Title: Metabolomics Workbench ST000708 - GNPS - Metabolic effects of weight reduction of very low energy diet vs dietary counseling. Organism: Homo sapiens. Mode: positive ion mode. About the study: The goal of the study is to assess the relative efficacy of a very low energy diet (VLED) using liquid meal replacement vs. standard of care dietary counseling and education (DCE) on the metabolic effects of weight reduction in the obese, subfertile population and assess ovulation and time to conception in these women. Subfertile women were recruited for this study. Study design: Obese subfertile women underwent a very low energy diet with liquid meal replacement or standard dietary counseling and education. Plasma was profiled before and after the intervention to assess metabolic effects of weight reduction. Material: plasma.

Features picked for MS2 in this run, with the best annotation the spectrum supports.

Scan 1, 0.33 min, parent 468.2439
111.0438:6% C6H7O2+
155.0700:28% C8H11O3+
173.0799:35% C8H13O4+
199.0956:3%
217.1060:65% C10H17O5+
235.1161:7% C10H19O6+
261.1321:13% C12H21O6+
323.1693:14% C14H27O8+
345.1532:8%
389.1777:16% C18H29O9+ loss of C2H9NO2
433.2043:100% C20H33O10+ loss of H2O + NH3
451.1653:3%
451.2145:61% C20H35O11+ loss of NH3
468.2431:64% precursor
Assignment: Ion C20H38NO11+, likely [M+NH4]+ of C20H34O11; structure open. Class: Carboxylic acids and derivatives. (p = 0.92).
Candidates for C20H34O11 [M+NH4]+, with the chance of each: O=C(O)CCCCC(=O)OCCOCCOC(=O)CCCCC(=O)OCCOCCO (in silico), p=11%; not listed, p=89%

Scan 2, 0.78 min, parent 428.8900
75.0011:1%
80.9754:1%
98.9844:28%
208.9517:39% C3H8Cl2O4P+
318.9208:44%
428.8891:100% precursor
Assignment: Ion C9H16Cl6O4P+, likely [M+H]+ of C9H15Cl6O4P; structure open. Class: Organic phosphoric acids and derivatives. (p = 1.00).
Candidates for C9H15Cl6O4P [M+H]+, with the chance of each: Tris(1,3-dichloro-2-propyl) phosphate, O=P(OC(CCl)CCl)(OC(CCl)CCl)OC(CCl)CCl, p=11%; not listed, p=89%

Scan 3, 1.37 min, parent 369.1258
77.0390:3% C6H5+ phenyl
204.9914:4%
215.0131:2%
215.0206:4%
228.0870:2%
233.0305:2%
251.0461:9% C12H12O4P+
327.0798:100%
369.1241:62% precursor
Assignment: Level 2: 2-Isopropylphenyl diphenyl phosphate | C21H21O4P | [M+H]+ | CC(C)c1ccccc1OP(=O)(Oc1ccccc1)Oc1ccccc1

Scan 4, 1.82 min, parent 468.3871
89.0611:7%
133.0847:6%
169.1872:2%
177.1109:6%
257.2459:3% C16H33O2+
283.1756:22% C12H27O7+
301.2791:3%
348.2134:3%
369.3093:2%
415.3113:2%
433.3343:2%
451.3625:64% C24H51O7+ loss of NH3
451.4045:2%
468.3875:100% precursor
Assignment: Ion C24H54NO7+, likely [M+NH4]+ of C24H50O7; structure open. Class: Organooxygen compounds. (p = 0.93).
Candidates for C24H50O7 [M+NH4]+, with the chance of each: Hexaethylene glycol monododecyl ether, CCCCCCCCCCCCOCCOCCOCCOCCOCCOCCO, p=45%; CCCCCCCCCCC(C)OCCOCCOCCOCCOCCOCCO (in silico), p=4%; CCCCCCCC(CCCC)OCCOCCOCCOCCOCCOCCO, p=3%; not listed, p=48%

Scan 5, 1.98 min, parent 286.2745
57.0723:2%
71.0872:1%
72.0460:1%
240.2671:5% C16H34N+ loss of CH2O2
251.2010:1%
258.2779:47% C16H36NO+ loss of CO
268.2642:21% C17H34NO+ loss of H2O
269.2097:2%
269.2412:1%
286.2735:100% precursor
Assignment: Ion C17H36NO2+, likely [M+H]+ of C17H35NO2; structure open. (p = 0.94)

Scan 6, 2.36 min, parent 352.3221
67.0536:2%
81.0697:8% C6H9+
95.0860:5% C7H11+
109.1008:4% C8H13+
123.1167:4% C9H15+
137.1316:5% C10H17+
187.1474:3% C14H19+
201.0529:4%
207.1778:5%
248.0461:2%
289.2794:4%
317.2828:11% C22H37O+ loss of H2O + NH3
335.2925:58% C22H39O2+ loss of NH3
352.3214:100% precursor
Assignment: Composition C22H42NO2+; not identified further. (p = 0.99)

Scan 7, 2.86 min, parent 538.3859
104.1073:3% C5H14NO+
125.0020:1%
184.0723:13% C5H15NO4P+
281.0497:1%
283.0521:1%
283.2645:13%
355.3160:1%
497.2670:1%
505.0943:1%
520.3704:7%
521.1302:1%
521.3932:1%
521.4129:2%
538.3850:100% precursor
Assignment: [M+H]+ of LPC 19:0, C27H56NO7P (rule-based lipid annotation).

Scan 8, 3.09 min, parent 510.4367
89.0596:7%
104.1070:3%
133.0846:5%
177.1109:5%
184.0746:11%
283.1732:13% C12H27O7+
299.2973:6%
404.8899:2%
409.2496:2%
450.2699:3%
492.3703:3%
493.4099:64% C27H57O7+ loss of NH3
493.4641:2%
510.4366:100% precursor
Assignment: Ion C27H60NO7+, likely [M+NH4]+ of C27H56O7; structure open. Class: Organooxygen compounds. (p = 0.97).
Candidates for C27H56O7 [M+NH4]+, with the chance of each: CCCCCCCCCCCCCCCOCCOCCOCCOCCOCCOCCO, p=51%; not listed, p=49%

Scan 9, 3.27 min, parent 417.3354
133.0973:5%
145.0981:7%
147.1160:4% C11H15+
149.1270:4%
159.1134:14%
205.1177:7%
205.1945:3%
219.1313:4%
269.1879:8%
353.3173:24% C26H41+ loss of CH2O2 + H2O
363.2979:7%
381.2992:11%
399.3267:100% C27H43O2+ loss of H2O
417.3414:30%
Assignment: Composition C27H45O3+; not identified further. (p = 0.97)

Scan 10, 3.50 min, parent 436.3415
113.1332:3%
149.0225:77% C8H5O3+
167.0327:9% C8H7O4+
261.1406:3%
271.9836:2%
279.1578:9% C16H23O4+
353.1969:2%
376.0425:2%
391.2831:71% C24H39O4+ loss of C2H7N
401.2358:2%
419.3083:5%
436.3421:100% precursor
Assignment: Ion C26H46NO4+, likely [M+NH4]+ of C26H42O4; structure open. Class: Benzene and substituted derivatives. (p = 0.94)

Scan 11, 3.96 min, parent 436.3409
71.0850:2%
113.1322:2%
149.0224:56% C8H5O3+
167.0330:11% C8H7O4+
213.9312:2%
261.1472:5%
271.9712:3%
279.1582:13% C16H23O4+
391.2827:63% C24H39O4+ loss of C2H7N
401.2204:2%
401.2998:2%
419.2997:2%
419.3231:2%
436.3413:100% precursor
Assignment: Ion C26H46NO4+, likely [M+NH4]+ of C26H42O4; structure open. Class: Benzene and substituted derivatives. (p = 0.93)

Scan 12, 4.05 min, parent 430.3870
83.0865:1%
85.1009:1%
88.1108:1%
98.0978:2%
102.1277:1%
156.1363:1%
174.1464:5%
239.2348:2% C16H31O+
296.3315:1%
297.2769:23% C19H37O2+
395.3474:2%
413.3486:1%
413.3683:1%
430.3887:100% precursor
Assignment: Composition C25H52NO4+; not identified further. Class: Fatty Acyls. (p = 1.00)

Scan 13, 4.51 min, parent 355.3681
57.0717:2%
69.0713:3%
83.0867:3%
97.1012:2%
121.1008:2%
135.1159:3%
149.1327:3%
303.3028:10%
321.3145:19%
338.3412:100% C22H44NO+ loss of NH3
355.3667:4% precursor
Assignment: Tentative composition C22H47N2O+. (p = 0.81)

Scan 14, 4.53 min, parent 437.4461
83.0856:7% C6H11+
100.1122:100% C6H14N+
149.0212:2%
377.2857:13%
377.3003:4%
377.3258:3%
392.2903:7%
437.4460:48% precursor
Assignment: Ion C28H57N2O+, likely [M+H]+ of C28H56N2O; structure open. (p = 0.95)

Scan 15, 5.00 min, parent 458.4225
59.0636:1%
83.0853:1% C6H11+
88.1142:2%
111.0419:1%
156.1372:2% C9H18NO+
173.0432:1%
174.0462:1%
174.1486:12% C9H20NO2+
286.1616:1%
325.3112:19% C21H41O2+
398.2990:7%
440.4112:1% C27H54NO3+ loss of H2O
458.4161:100% precursor
Assignment: Ion C27H56NO4+, likely [M+H]+ of C27H55NO4; structure open. Class: Fatty Acyls. (p = 0.90).
Candidates for C27H55NO4 [M+H]+, with the chance of each: CCCCCCCCCCCCCCCCCC(=O)OC(C)CN(CC(C)O)CC(C)O (in silico), p=10%; not listed, p=90%

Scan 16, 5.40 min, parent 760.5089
219.1736:2%
519.2009:5%
575.2633:4%
575.5009:100% C37H67O4+
631.3264:10%
760.5131:75% precursor
Assignment: PS 34:2, C40H74NO10P, [M+H]+; phosphatidylserine by its class-specific fragments.

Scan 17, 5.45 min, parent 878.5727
601.5169:100% C39H69O4+
791.4600:4%
861.5357:7%
861.5647:8%
878.5743:13% precursor
Assignment: Ion C45H85NO13P+, likely [M+NH4]+ of C45H81O13P; structure open. Class: Glycerophospholipids. (p = 1.00)

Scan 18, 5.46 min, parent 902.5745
339.2890:5% C21H39O3+
625.5164:100%
885.5452:17% C47H82O13P+ loss of NH3
902.5704:22% precursor
Assignment: Ion C47H85NO13P+, likely [M+NH4]+ of C47H81O13P; structure open. Class: Glycerophospholipids. (p = 1.00)

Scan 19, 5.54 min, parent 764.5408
184.0663:2%
559.4778:3%
575.5020:100% C37H67O4+
579.5301:16% C37H71O4+
581.4534:8%
616.1881:4%
617.1719:17%
704.2976:3%
705.4430:3%
705.4731:7%
747.5323:11%
752.4907:3%
752.5237:13%
752.5521:3%
Assignment: PG 34:2, C40H75O10P, [M+NH4]+; phosphatidylglycerol (or its isomer BMP) by its class-specific fragments.

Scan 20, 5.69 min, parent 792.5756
184.0716:5%
337.2724:3%
339.2888:100% C21H39O3+
341.3073:2%
385.2727:4% C25H37O3+
603.5267:3%
757.5398:6% C42H78O9P+ loss of H2O + NH3
775.5440:25% C42H80O10P+ loss of NH3
Assignment: Ion C42H83NO10P+, likely [M+NH4]+ of C42H79O10P; structure open. Class: Glycerophospholipids. (p = 0.97)

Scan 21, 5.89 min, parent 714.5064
124.9993:3%
184.0724:100% C5H15NO4P+
255.1326:2%
502.3347:3%
573.4861:96% C37H65O4+
599.5157:15% C36H72O4P+
599.5446:2%
615.2086:2%
712.2595:3%
Assignment: Composition C39H73NO8P+; not identified further. Class: Glycerophospholipids. (p = 0.97)

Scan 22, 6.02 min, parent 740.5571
184.0721:17% C5H15NO4P+
599.5007:63% C39H67O4+
740.5461:100%
Assignment: Composition C42H79NO7P+; not identified further. (p = 0.91)

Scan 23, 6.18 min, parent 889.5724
184.0715:4%
184.0921:3%
341.2993:2%
629.5504:100% C41H73O4+
758.5400:5%
758.5740:38%
758.6038:7%
889.5774:15% precursor
Assignment: Ion C47H86O13P+, likely [M+H]+ of C47H85O13P; structure open. Class: Glycerophospholipids. (p = 0.96)

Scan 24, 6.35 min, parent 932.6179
655.5629:100% C43H75O4+
915.5938:16% C49H88O13P+ loss of NH3
932.6193:20% precursor
Assignment: Ion C49H91NO13P+, likely [M+NH4]+ of C49H87O13P; structure open. Class: Glycerophospholipids. (p = 1.00)

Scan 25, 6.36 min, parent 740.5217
313.2731:10% C19H37O3+
599.5020:100% C39H67O4+
740.5214:73% precursor
Assignment: Composition C41H75NO8P+; not identified further. Class: Glycerophospholipids. (p = 1.00)

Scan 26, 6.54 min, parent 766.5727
184.0728:24% C5H15NO4P+
339.2890:10% C21H39O3+
625.5175:100%
707.4874:3%
Assignment: Composition C44H81NO7P+; not identified further. Class: Glycerophospholipids. (p = 0.99)

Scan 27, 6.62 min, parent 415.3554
123.0803:2%
135.0800:3% C9H11O+
149.0948:4% C10H13O+
151.0752:51% C9H11O2+
159.0820:2%
163.0762:1%
165.0919:3%
177.0904:19% C11H13O2+
191.1052:18% C12H15O2+
205.1227:10% C13H17O2+
219.1359:2%
387.3250:2% C26H43O2+ loss of C2H4
397.3388:2%
415.3572:100% precursor
Assignment: Composition C28H47O2+; not identified further. (p = 0.99).
Candidates for C28H46O2 [M+H]+, with the chance of each: CC(C)=CCCC(C)CCCC(C)CCCC1(C)CCc2cc(O)c(C)c(C)c2O1, p=8%; CC(C)=CCCC(C)CCCC(C)CCCC1(C)CCc2c(C)c(O)cc(C)c2O1, p=7%; not listed, p=85%

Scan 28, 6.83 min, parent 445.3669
83.0875:3%
95.0856:4% C7H11+
139.0755:10% C8H11O2+
163.1491:5%
165.0911:4% C10H13O2+
193.0827:6%
205.1281:3%
221.1154:3% C13H17O3+
289.2871:9% C21H37+
307.2983:11% C21H39O+
417.3752:5%
427.3569:10% C29H47O2+ loss of H2O
428.3830:3%
445.3658:100% precursor
Assignment: Composition C29H49O3+; not identified further. (p = 0.99)

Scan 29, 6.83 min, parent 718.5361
124.9993:2%
184.0730:100% C5H15NO4P+
478.3314:4%
577.5176:87% C37H69O4+
603.5327:2%
716.2789:3%
Assignment: Composition C39H77NO8P+; not identified further. Class: Glycerophospholipids. (p = 0.99)

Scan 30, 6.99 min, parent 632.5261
121.1019:3%
147.1180:3%
173.1238:3%
243.2059:5%
261.2215:10% C18H29O+
263.2381:5%
308.2886:5%
335.2576:23% C21H35O3+
337.2739:63% C21H37O3+
523.4429:6%
533.5354:4%
597.4877:82% C39H65O4+ loss of H2O + NH3
615.5012:100%
632.5225:73% precursor
Assignment: Level 3: DG 18:2_18:3 | C39H66O5 | [M+NH4]+.
